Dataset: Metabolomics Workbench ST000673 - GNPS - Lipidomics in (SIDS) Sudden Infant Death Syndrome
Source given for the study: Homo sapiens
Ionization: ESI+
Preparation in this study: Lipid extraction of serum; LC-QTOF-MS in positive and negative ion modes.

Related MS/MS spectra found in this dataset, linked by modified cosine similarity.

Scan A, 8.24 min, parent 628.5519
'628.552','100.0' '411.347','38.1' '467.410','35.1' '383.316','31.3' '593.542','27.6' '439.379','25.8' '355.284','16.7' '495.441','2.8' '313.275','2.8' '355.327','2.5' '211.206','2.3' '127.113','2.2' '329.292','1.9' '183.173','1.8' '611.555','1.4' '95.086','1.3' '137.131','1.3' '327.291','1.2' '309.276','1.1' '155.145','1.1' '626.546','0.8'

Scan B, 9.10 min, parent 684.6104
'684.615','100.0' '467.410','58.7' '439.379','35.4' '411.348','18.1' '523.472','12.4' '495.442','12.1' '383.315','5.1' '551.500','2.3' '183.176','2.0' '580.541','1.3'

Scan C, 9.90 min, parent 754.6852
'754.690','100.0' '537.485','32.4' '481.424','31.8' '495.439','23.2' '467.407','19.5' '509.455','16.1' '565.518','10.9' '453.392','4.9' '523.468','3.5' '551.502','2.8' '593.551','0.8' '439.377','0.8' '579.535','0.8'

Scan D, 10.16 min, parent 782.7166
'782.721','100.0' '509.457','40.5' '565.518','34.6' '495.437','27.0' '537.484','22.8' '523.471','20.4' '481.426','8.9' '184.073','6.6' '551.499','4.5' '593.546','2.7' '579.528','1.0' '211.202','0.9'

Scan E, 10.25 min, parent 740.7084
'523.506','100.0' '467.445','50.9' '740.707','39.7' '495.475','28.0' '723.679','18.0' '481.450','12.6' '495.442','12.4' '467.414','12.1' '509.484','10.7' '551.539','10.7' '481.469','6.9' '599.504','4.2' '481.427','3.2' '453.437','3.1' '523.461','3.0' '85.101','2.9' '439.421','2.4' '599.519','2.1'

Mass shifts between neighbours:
D vs B: delta m/z 98.106, +C7H14
B vs A: delta m/z 56.059, +C4H8
D vs C: delta m/z 28.031, +C2H4
D vs E: delta m/z 42.008, +C2H2O

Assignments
B: Level 3: TG 38:0 | C41H78O6 | [M+NH4]+. Sum composition; the individual chains are not resolved.
D: Best ion formula, uncertain: C48H96NO6+.
A: The ion is C37H74NO6+. Class: Glycerolipids.
C: Best ion formula, uncertain: C46H92NO6+.
E: Best ion formula, uncertain: C46H94NO5+.
